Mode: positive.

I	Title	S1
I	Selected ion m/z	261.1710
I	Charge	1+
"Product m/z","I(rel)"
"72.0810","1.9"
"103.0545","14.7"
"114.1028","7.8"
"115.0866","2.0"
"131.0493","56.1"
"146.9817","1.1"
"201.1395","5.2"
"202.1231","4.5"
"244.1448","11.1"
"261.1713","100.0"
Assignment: Ion C14H21N4O+, likely [M+H]+ of C14H20N4O; structure open. RT = 718 s.
Structure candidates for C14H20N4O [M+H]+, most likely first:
  N-[4-(diaminomethylideneamino)butyl]-3-phenylprop-2-enamide, N=C(N)NCCCCNC(=O)C=Cc1ccccc1 (in silico): 23%
  not listed: 77%
Peak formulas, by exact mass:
  261.1713 C14H21N4O+ precursor
  244.1448 C14H18N3O+ (loss of NH3)
  202.1231 C13H16NO+ (loss of CH5N3)
  201.1395 C13H17N2+ (loss of CH4N2O)
  131.0493 C9H7O+
  114.1028 C5H12N3+
  103.0545 C8H7+

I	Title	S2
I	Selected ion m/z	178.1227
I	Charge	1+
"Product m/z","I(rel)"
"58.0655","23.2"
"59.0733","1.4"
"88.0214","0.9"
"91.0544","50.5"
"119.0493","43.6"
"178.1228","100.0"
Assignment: Ion formula C11H16NO+; adduct and structure open. Class: Benzene and substituted derivatives. RT = 720 s.
Structure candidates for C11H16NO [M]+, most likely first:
  (3-formylphenyl)methyl-trimethylazanium, C[N+](C)(C)Cc1cccc(C=O)c1: 34%
  (2-formylphenyl)methyl-trimethylazanium, C[N+](C)(C)Cc1ccccc1C=O: 27%
  trimethyl(phenacyl)azanium, C[N+](C)(C)CC(=O)c1ccccc1: 16%
  (4-formylphenyl)methyl-trimethylazanium, C[N+](C)(C)Cc1ccc(C=O)cc1: 4%
  not listed: 19%
Peak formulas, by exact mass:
  178.1228 C11H16NO+ precursor
  119.0493 C8H7O+ (loss of C3H9N)
  91.0544 C7H7+ (loss of C4H9NO)
  58.0655 C3H8N+

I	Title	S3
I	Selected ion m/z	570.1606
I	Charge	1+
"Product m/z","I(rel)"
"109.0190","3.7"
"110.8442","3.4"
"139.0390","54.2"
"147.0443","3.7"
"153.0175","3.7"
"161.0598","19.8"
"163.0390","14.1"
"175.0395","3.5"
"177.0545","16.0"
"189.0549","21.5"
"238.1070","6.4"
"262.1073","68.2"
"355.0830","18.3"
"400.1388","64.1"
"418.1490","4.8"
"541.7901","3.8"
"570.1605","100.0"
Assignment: [M+H]+ of C28H27NO12: Purines V-VIII gallate, CCN1C(=O)CCC1c1c(O)cc(O)c2c1OC(c1cc(O)c(O)c(O)c1)C(OC(=O)c1cc(O)c(O)c(O)c1)C2, or an isomer much like it. Class: Flavonoids. RT = 728 s.
Structure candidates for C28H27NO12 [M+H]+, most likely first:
  Purines V-VIII gallate, CCN1C(=O)CCC1c1c(O)cc(O)c2c1OC(c1cc(O)c(O)c(O)c1)C(OC(=O)c1cc(O)c(O)c(O)c1)C2: 49%
  CCN1C(=O)CCC1c1c(O)cc2c(c1O)CC(OC(=O)c1cc(O)c(O)c(O)c1)C(c1cc(O)c(O)c(O)c1)O2 (in silico): 3%
  not listed: 48%
Peak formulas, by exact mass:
  570.1605 C28H28NO12+ precursor
  400.1388 C21H22NO7+
  262.1073 C14H16NO4+
  238.1070 C12H16NO4+
  189.0549 C11H9O3+
  177.0545 C10H9O3+
  175.0395 C10H7O3+
  163.0390 C9H7O3+
  161.0598 C10H9O2+
  153.0175 C7H5O4+
  147.0443 C9H7O2+
  139.0390 C7H7O3+

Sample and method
Organism or sample type: Camellia sinensis
Instrument: Thermo Q-Exactive Focus
Study design: Chemical diversity of Chinese dark teas of different types, brands and storage ages was profiled by LC-MS. Metabolites shared between the teas and fungi isolated from them were compared.
Sample metadata: material: dark tea leaves; time: 3 years storage; treatment: Dark brick tea; factory: Hunan Baishaxi Tea Factory Co. Ltd
Title: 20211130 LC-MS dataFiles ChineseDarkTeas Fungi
